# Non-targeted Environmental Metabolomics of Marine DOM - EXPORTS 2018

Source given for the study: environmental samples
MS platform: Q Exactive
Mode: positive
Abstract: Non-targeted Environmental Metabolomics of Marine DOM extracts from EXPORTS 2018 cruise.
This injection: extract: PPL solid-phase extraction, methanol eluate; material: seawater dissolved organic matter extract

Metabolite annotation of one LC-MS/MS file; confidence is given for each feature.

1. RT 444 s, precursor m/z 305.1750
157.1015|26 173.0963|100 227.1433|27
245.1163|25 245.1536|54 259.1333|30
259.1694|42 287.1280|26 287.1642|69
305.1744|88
Ion formula C18H25O4+; adduct and structure open.
Annotated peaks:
m/z 157.1015 C12H13+
m/z 173.0963 C12H13O+
m/z 227.1433 C16H19O+
m/z 245.1163 C15H17O3+
m/z 245.1536 C16H21O2+
m/z 259.1333 C16H19O3+
m/z 259.1694 C17H23O2+
m/z 287.1642 C18H23O3+
m/z 305.1744 C18H25O4+ precursor

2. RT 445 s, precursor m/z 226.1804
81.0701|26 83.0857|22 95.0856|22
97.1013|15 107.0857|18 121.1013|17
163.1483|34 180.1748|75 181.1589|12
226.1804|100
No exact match. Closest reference: Brassylic acid, O=C(O)CCCCCCCCCCCC(=O)O ([M+H-H2O]+ 227.1642), shifted by -0.9840 (+HN -O). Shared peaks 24, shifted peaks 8. That gives C13H24NO2+. Reads as O replaced by NH (such as acid to amide). The scaffold is a hypothesis.
Annotated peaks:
m/z 81.0701 C6H9+
m/z 83.0857 C6H11+
m/z 95.0856 C7H11+
m/z 97.1013 C7H13+
m/z 107.0857 C8H11+
m/z 121.1013 C9H13+
m/z 163.1483 C12H19+
m/z 180.1748 C12H22N+
m/z 181.1589 C12H21O+
m/z 226.1804 C13H24NO2+ precursor

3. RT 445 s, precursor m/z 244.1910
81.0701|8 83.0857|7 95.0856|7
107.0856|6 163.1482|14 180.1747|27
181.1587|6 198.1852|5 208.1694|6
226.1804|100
Likely formula C13H25NO3 ([M+H]+, ion C13H26NO3+).
Ranked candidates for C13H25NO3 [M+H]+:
13-amino-13-oxotridecanoic acid, NC(=O)CCCCCCCCCCCC(=O)O (in silico) (21%)
other (79%)
Annotated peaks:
m/z 81.0701 C6H9+
m/z 83.0857 C6H11+
m/z 95.0856 C7H11+
m/z 107.0856 C8H11+
m/z 163.1482 C12H19+
m/z 180.1747 C12H22N+
m/z 181.1587 C12H21O+
m/z 198.1852 C12H24NO+
m/z 208.1694 C13H22NO+
m/z 226.1804 C13H24NO2+

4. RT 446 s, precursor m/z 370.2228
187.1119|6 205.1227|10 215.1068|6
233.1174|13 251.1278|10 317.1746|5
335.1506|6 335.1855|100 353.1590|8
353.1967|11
Likely formula C19H28O6 ([M+NH4]+, ion C19H32NO6+).
Annotated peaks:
m/z 187.1119 C13H15O+
m/z 205.1227 C13H17O2+
m/z 251.1278 C14H19O4+
m/z 317.1746 C19H25O4+
m/z 335.1855 C19H27O5+
m/z 353.1967 C19H29O6+

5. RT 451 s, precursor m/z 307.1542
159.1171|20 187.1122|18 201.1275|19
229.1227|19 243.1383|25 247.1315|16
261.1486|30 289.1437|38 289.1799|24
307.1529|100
Likely formula C17H22O5 ([M+H]+, ion C17H23O5+).
Annotated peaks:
m/z 159.1171 C12H15+
m/z 187.1122 C13H15O+
m/z 201.1275 C14H17O+
m/z 229.1227 C15H17O2+
m/z 243.1383 C16H19O2+
m/z 261.1486 C16H21O3+
m/z 289.1437 C17H21O4+
m/z 307.1529 C17H23O5+ precursor

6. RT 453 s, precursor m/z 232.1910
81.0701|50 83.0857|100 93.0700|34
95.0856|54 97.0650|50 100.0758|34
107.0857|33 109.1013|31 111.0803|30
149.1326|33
Ion formula C12H26NO3+; adduct and structure open.
Annotated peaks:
m/z 81.0701 C6H9+
m/z 83.0857 C6H11+
m/z 93.0700 C7H9+
m/z 95.0856 C7H11+
m/z 97.0650 C6H9O+
m/z 100.0758 C5H10NO+
m/z 107.0857 C8H11+
m/z 109.1013 C8H13+
m/z 111.0803 C7H11O+
m/z 149.1326 C11H17+

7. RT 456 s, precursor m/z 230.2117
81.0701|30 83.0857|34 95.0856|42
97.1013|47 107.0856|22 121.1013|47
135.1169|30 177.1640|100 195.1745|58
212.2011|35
Ion formula C13H28NO2+; adduct and structure open. Likely class: Fatty Acyls.
Annotated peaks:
m/z 81.0701 C6H9+
m/z 83.0857 C6H11+
m/z 95.0856 C7H11+
m/z 97.1013 C7H13+
m/z 107.0856 C8H11+
m/z 121.1013 C9H13+
m/z 135.1169 C10H15+
m/z 177.1640 C13H21+
m/z 195.1745 C13H23O+
m/z 212.2011 C13H26NO+

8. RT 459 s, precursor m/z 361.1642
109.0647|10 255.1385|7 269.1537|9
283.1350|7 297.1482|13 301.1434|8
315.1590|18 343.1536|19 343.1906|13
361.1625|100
Unknown.

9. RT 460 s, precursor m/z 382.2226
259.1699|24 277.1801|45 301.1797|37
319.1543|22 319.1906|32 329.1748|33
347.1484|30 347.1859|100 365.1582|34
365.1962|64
Likely formula C20H28O6 ([M+NH4]+, ion C20H32NO6+).
Annotated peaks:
m/z 259.1699 C17H23O2+
m/z 277.1801 C17H25O3+
m/z 301.1797 C19H25O3+
m/z 319.1543 C18H23O5+
m/z 319.1906 C19H27O4+
m/z 329.1748 C20H25O4+
m/z 347.1859 C20H27O5+
m/z 365.1962 C20H29O6+

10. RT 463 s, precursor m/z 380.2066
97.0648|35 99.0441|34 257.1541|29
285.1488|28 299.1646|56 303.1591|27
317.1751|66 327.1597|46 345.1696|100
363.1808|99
Likely formula C20H26O6 ([M+NH4]+, ion C20H30NO6+).
Annotated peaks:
m/z 97.0648 C6H9O+
m/z 99.0441 C5H7O2+
m/z 257.1541 C17H21O2+
m/z 285.1488 C18H21O3+
m/z 299.1646 C19H23O3+
m/z 303.1591 C18H23O4+
m/z 317.1751 C19H25O4+
m/z 327.1597 C20H23O4+
m/z 345.1696 C20H25O5+
m/z 363.1808 C20H27O6+

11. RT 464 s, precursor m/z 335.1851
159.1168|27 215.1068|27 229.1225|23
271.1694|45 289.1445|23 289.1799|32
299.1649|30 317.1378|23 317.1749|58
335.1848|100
Ion formula C19H27O5+; adduct and structure open.
Annotated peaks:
m/z 159.1168 C12H15+
m/z 215.1068 C14H15O2+
m/z 229.1225 C15H17O2+
m/z 271.1694 C18H23O2+
m/z 289.1445 C17H21O4+
m/z 289.1799 C18H25O3+
m/z 299.1649 C19H23O3+
m/z 317.1749 C19H25O4+
m/z 335.1848 C19H27O5+ precursor

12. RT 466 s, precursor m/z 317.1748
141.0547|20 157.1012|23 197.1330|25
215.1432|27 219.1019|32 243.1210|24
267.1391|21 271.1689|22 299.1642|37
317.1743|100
Ion formula C19H25O4+; adduct and structure open.
Annotated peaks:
m/z 141.0547 C7H9O3+
m/z 157.1012 C12H13+
m/z 197.1330 C15H17+
m/z 215.1432 C15H19O+
m/z 219.1019 C13H15O3+
m/z 267.1391 C18H19O2+
m/z 271.1689 C18H23O2+
m/z 299.1642 C19H23O3+
m/z 317.1743 C19H25O4+ precursor

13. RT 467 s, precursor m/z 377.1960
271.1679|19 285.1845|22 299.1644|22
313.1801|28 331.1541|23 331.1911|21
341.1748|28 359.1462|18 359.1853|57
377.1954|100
Likely formula C21H28O6 ([M+H]+, ion C21H29O6+).
Annotated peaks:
m/z 285.1845 C19H25O2+
m/z 299.1644 C19H23O3+
m/z 313.1801 C20H25O3+
m/z 331.1541 C19H23O5+
m/z 331.1911 C20H27O4+
m/z 341.1748 C21H25O4+
m/z 359.1853 C21H27O5+
m/z 377.1954 C21H29O6+ precursor

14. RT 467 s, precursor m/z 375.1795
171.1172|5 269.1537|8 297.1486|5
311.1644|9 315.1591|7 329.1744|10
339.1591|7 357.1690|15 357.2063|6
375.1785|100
Tentative composition C21H27O6+.
Annotated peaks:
m/z 171.1172 C13H15+
m/z 269.1537 C18H21O2+
m/z 297.1486 C19H21O3+
m/z 311.1644 C20H23O3+
m/z 315.1591 C19H23O4+
m/z 329.1744 C20H25O4+
m/z 339.1591 C21H23O4+
m/z 357.1690 C21H25O5+
m/z 375.1785 C21H27O6+ precursor

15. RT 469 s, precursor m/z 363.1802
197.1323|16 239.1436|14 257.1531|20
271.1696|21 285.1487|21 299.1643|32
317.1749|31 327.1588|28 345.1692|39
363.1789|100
Ion formula C20H27O6+; adduct and structure open.
Annotated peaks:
m/z 197.1323 C15H17+
m/z 239.1436 C17H19O+
m/z 257.1531 C17H21O2+
m/z 271.1696 C18H23O2+
m/z 285.1487 C18H21O3+
m/z 299.1643 C19H23O3+
m/z 317.1749 C19H25O4+
m/z 327.1588 C20H23O4+
m/z 345.1692 C20H25O5+
m/z 363.1789 C20H27O6+ precursor

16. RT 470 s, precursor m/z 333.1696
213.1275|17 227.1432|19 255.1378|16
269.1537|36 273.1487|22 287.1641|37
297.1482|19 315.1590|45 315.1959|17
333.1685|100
Ion formula C19H25O5+; adduct and structure open.
Annotated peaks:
m/z 213.1275 C15H17O+
m/z 227.1432 C16H19O+
m/z 255.1378 C17H19O2+
m/z 269.1537 C18H21O2+
m/z 273.1487 C17H21O3+
m/z 287.1641 C18H23O3+
m/z 297.1482 C19H21O3+
m/z 315.1590 C19H23O4+
m/z 333.1685 C19H25O5+ precursor

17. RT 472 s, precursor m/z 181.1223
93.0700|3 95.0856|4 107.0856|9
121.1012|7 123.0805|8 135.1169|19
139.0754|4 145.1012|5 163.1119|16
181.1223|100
Level 2: Dihydroactinidiolide | C11H16O2 | [M+H]+ | CC1(C)CCCC2(C)OC(=O)C=C12.
Annotated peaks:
m/z 93.0700 C7H9+
m/z 95.0856 C7H11+
m/z 107.0856 C8H11+
m/z 121.1012 C9H13+
m/z 135.1169 C10H15+
m/z 139.0754 C8H11O2+
m/z 145.1012 C11H13+
m/z 163.1119 C11H15O+
m/z 181.1223 C11H17O2+ precursor

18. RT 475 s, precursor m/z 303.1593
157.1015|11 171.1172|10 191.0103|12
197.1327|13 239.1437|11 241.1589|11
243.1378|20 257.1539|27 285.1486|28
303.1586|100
Ion formula C18H23O4+; adduct and structure open.
Annotated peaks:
m/z 157.1015 C12H13+
m/z 171.1172 C13H15+
m/z 197.1327 C15H17+
m/z 239.1437 C17H19O+
m/z 241.1589 C17H21O+
m/z 243.1378 C16H19O2+
m/z 257.1539 C17H21O2+
m/z 285.1486 C18H21O3+
m/z 303.1586 C18H23O4+ precursor

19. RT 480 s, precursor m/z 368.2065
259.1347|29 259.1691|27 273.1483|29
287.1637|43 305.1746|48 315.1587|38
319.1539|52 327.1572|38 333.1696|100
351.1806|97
Likely formula C19H26O6 ([M+NH4]+, ion C19H30NO6+).
Annotated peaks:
m/z 259.1691 C17H23O2+
m/z 273.1483 C17H21O3+
m/z 287.1637 C18H23O3+
m/z 305.1746 C18H25O4+
m/z 315.1587 C19H23O4+
m/z 319.1539 C18H23O5+
m/z 333.1696 C19H25O5+
m/z 351.1806 C19H27O6+

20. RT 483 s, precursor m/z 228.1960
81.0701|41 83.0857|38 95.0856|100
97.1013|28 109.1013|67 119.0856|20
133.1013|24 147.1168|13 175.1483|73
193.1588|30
Ion formula C13H26NO2+; adduct and structure open. Likely class: Fatty Acyls.
Annotated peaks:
m/z 81.0701 C6H9+
m/z 83.0857 C6H11+
m/z 95.0856 C7H11+
m/z 97.1013 C7H13+
m/z 109.1013 C8H13+
m/z 119.0856 C9H11+
m/z 133.1013 C10H13+
m/z 147.1168 C11H15+
m/z 175.1483 C13H19+
m/z 193.1588 C13H21O+

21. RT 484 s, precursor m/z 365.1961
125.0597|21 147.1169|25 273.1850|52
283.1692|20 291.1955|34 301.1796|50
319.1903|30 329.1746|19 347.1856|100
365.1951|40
Ion formula C20H29O6+; adduct and structure open.
Annotated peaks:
m/z 125.0597 C7H9O2+
m/z 147.1169 C11H15+
m/z 273.1850 C18H25O2+
m/z 283.1692 C19H23O2+
m/z 291.1955 C18H27O3+
m/z 301.1796 C19H25O3+
m/z 319.1903 C19H27O4+
m/z 329.1746 C20H25O4+
m/z 347.1856 C20H27O5+
m/z 365.1951 C20H29O6+ precursor

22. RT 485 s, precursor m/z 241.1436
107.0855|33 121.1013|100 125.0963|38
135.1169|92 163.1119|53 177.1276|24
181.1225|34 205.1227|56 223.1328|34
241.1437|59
Likely formula C13H20O4 ([M+H]+, ion C13H21O4+).
Annotated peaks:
m/z 107.0855 C8H11+
m/z 121.1013 C9H13+
m/z 125.0963 C8H13O+
m/z 135.1169 C10H15+
m/z 163.1119 C11H15O+
m/z 177.1276 C12H17O+
m/z 181.1225 C11H17O2+
m/z 205.1227 C13H17O2+
m/z 223.1328 C13H19O3+
m/z 241.1437 C13H21O4+ precursor

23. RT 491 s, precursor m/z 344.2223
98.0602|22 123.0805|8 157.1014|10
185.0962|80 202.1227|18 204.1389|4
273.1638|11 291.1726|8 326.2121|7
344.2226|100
Ion formula C21H30NO3+; adduct and structure open.
Annotated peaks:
m/z 98.0602 C5H8NO+
m/z 157.1014 C12H13+
m/z 185.0962 C13H13O+
m/z 202.1227 C13H16NO+
m/z 204.1389 C13H18NO+
m/z 273.1638 C21H21+
m/z 326.2121 C21H28NO2+
m/z 344.2226 C21H30NO3+ precursor

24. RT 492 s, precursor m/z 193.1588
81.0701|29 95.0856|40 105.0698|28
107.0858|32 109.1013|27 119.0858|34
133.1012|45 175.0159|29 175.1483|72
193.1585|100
Ion formula C13H21O+; adduct and structure open. May be an in-source fragment.
Annotated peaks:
m/z 81.0701 C6H9+
m/z 95.0856 C7H11+
m/z 105.0698 C8H9+
m/z 107.0858 C8H11+
m/z 109.1013 C8H13+
m/z 119.0858 C9H11+
m/z 133.1012 C10H13+
m/z 175.1483 C13H19+
m/z 193.1585 C13H21O+ precursor

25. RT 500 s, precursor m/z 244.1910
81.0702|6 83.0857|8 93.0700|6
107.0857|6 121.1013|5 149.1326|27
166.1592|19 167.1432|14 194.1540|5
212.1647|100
Likely formula C13H25NO3 ([M+H]+, ion C13H26NO3+). Likely class: Fatty Acyls.
Annotated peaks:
m/z 81.0702 C6H9+
m/z 83.0857 C6H11+
m/z 93.0700 C7H9+
m/z 107.0857 C8H11+
m/z 121.1013 C9H13+
m/z 149.1326 C11H17+
m/z 166.1592 C11H20N+
m/z 167.1432 C11H19O+
m/z 194.1540 C12H20NO+
m/z 212.1647 C12H22NO2+

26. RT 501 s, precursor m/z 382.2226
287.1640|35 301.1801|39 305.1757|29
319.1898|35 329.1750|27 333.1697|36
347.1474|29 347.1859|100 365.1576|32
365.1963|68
Likely formula C20H28O6 ([M+NH4]+, ion C20H32NO6+).
Annotated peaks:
m/z 287.1640 C18H23O3+
m/z 301.1801 C19H25O3+
m/z 305.1757 C18H25O4+
m/z 319.1898 C19H27O4+
m/z 329.1750 C20H25O4+
m/z 333.1697 C19H25O5+
m/z 347.1859 C20H27O5+
m/z 365.1963 C20H29O6+

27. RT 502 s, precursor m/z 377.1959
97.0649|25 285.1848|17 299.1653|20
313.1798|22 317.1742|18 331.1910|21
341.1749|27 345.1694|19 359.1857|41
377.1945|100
Ion formula C21H29O6+; adduct and structure open. Likely class: Prenol lipids.
Annotated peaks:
m/z 97.0649 C6H9O+
m/z 285.1848 C19H25O2+
m/z 299.1653 C19H23O3+
m/z 313.1798 C20H25O3+
m/z 317.1742 C19H25O4+
m/z 331.1910 C20H27O4+
m/z 341.1749 C21H25O4+
m/z 345.1694 C20H25O5+
m/z 359.1857 C21H27O5+
m/z 377.1945 C21H29O6+ precursor

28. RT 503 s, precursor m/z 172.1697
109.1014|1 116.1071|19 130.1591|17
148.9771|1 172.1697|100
Likely formula C10H21NO ([M+H]+, ion C10H22NO+). Likely class: Carboxylic acids and derivatives.
Ranked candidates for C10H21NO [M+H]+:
N,N-Dibutylacetamide, CCCCN(CCCC)C(C)=O (17%)
other (83%)
Annotated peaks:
m/z 109.1014 C8H13+
m/z 116.1071 C6H14NO+
m/z 130.1591 C8H20N+
m/z 172.1697 C10H22NO+ precursor

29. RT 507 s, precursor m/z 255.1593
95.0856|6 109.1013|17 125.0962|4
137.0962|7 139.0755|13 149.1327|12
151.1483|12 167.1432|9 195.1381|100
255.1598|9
Ion formula C14H23O4+; adduct and structure open.
Annotated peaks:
m/z 95.0856 C7H11+
m/z 109.1013 C8H13+
m/z 125.0962 C8H13O+
m/z 137.0962 C9H13O+
m/z 139.0755 C8H11O2+
m/z 149.1327 C11H17+
m/z 151.1483 C11H19+
m/z 167.1432 C11H19O+
m/z 195.1381 C12H19O2+
m/z 255.1598 C14H23O4+ precursor

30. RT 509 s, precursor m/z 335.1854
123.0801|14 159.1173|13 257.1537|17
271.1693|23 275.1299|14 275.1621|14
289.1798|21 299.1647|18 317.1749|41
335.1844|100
Ion formula C19H27O5+; adduct and structure open.
Annotated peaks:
m/z 159.1173 C12H15+
m/z 257.1537 C17H21O2+
m/z 271.1693 C18H23O2+
m/z 289.1798 C18H25O3+
m/z 299.1647 C19H23O3+
m/z 317.1749 C19H25O4+
m/z 335.1844 C19H27O5+ precursor

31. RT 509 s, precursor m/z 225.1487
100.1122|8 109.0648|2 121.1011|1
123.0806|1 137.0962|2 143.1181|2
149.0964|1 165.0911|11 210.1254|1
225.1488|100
Likely formula C13H20O3 ([M+H]+, ion C13H21O3+).
Annotated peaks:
m/z 109.0648 C7H9O+
m/z 121.1011 C9H13+
m/z 137.0962 C9H13O+
m/z 149.0964 C10H13O+
m/z 165.0911 C10H13O2+
m/z 210.1254 C12H18O3+•
m/z 225.1488 C13H21O3+ precursor

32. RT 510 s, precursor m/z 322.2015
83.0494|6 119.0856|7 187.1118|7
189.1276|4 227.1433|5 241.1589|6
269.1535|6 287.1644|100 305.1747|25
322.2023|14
Level 3: related to the [M+NH4]+ ion of Psilostachyin B, C=C1C(=O)OC2C1CCC(C)=C1CCC(=O)OC12C, with +C3H6 (+42.0470 Da). (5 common, 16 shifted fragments) Formula C18H24O4, [M+NH4]+. The link is tentative.
Annotated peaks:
m/z 119.0856 C9H11+
m/z 187.1118 C13H15O+
m/z 189.1276 C13H17O+
m/z 227.1433 C16H19O+
m/z 241.1589 C17H21O+
m/z 269.1535 C18H21O2+
m/z 287.1644 C18H23O3+
m/z 305.1747 C18H25O4+
m/z 322.2023 C18H28NO4+ precursor

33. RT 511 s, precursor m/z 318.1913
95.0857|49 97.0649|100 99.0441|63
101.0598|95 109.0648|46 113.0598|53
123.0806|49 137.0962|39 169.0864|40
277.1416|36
Likely formula C15H24O6 ([M+NH4]+, ion C15H28NO6+).
Annotated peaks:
m/z 95.0857 C7H11+
m/z 97.0649 C6H9O+
m/z 99.0441 C5H7O2+
m/z 101.0598 C5H9O2+
m/z 109.0648 C7H9O+
m/z 113.0598 C6H9O2+
m/z 137.0962 C9H13O+
m/z 169.0864 C9H13O3+

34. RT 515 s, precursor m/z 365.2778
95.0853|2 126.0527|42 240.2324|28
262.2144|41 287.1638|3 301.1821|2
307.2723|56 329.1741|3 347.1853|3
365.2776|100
[M+Na]+ of C19H38N2O3: Lauramidopropyl betaine, CCCCCCCCCCCC(=O)NCCC[N+](C)(C)CC(=O)[O-], or an isomer much like it. Likely class: Carboxylic acids and derivatives.
Ranked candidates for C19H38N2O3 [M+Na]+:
Lauramidopropyl betaine, CCCCCCCCCCCC(=O)NCCC[N+](C)(C)CC(=O)[O-] (91%)
other (9%)
Annotated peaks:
m/z 95.0853 C7H11+
m/z 126.0527 C4H9NNaO2+
m/z 240.2324 C15H30NO+
m/z 262.2144 C15H29NNaO+
m/z 307.2723 C17H36N2NaO+
m/z 365.2776 C19H38N2NaO3+ precursor

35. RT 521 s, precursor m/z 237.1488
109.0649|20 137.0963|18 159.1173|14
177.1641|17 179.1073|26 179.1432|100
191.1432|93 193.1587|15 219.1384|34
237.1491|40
Ion formula C14H21O3+; adduct and structure open.
Annotated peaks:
m/z 109.0649 C7H9O+
m/z 137.0963 C9H13O+
m/z 159.1173 C12H15+
m/z 179.1073 C11H15O2+
m/z 179.1432 C12H19O+
m/z 191.1432 C13H19O+
m/z 193.1587 C13H21O+
m/z 219.1384 C14H19O2+
m/z 237.1491 C14H21O3+ precursor

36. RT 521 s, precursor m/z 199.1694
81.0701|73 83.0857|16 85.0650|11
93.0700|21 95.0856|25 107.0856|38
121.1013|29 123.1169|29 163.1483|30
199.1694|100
Ion formula C12H23O2+; adduct and structure open.
Annotated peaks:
m/z 81.0701 C6H9+
m/z 83.0857 C6H11+
m/z 85.0650 C5H9O+
m/z 93.0700 C7H9+
m/z 95.0856 C7H11+
m/z 107.0856 C8H11+
m/z 121.1013 C9H13+
m/z 123.1169 C9H15+
m/z 163.1483 C12H19+
m/z 199.1694 C12H23O2+ precursor

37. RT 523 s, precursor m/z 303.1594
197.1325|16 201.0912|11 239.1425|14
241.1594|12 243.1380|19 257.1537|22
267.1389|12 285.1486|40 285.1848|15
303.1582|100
Ion formula C18H23O4+; adduct and structure open.
Annotated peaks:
m/z 197.1325 C15H17+
m/z 201.0912 C13H13O2+
m/z 239.1425 C17H19O+
m/z 241.1594 C17H21O+
m/z 243.1380 C16H19O2+
m/z 257.1537 C17H21O2+
m/z 267.1389 C18H19O2+
m/z 285.1486 C18H21O3+
m/z 303.1582 C18H23O4+ precursor

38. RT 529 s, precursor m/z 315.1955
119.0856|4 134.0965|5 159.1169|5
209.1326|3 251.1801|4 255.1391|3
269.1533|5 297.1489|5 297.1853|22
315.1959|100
Ion formula C20H27O3+; adduct and structure open.
Annotated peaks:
m/z 119.0856 C9H11+
m/z 159.1169 C12H15+
m/z 209.1326 C16H17+
m/z 251.1801 C19H23+
m/z 255.1391 C17H19O2+
m/z 269.1533 C18H21O2+
m/z 297.1853 C20H25O2+
m/z 315.1959 C20H27O3+ precursor
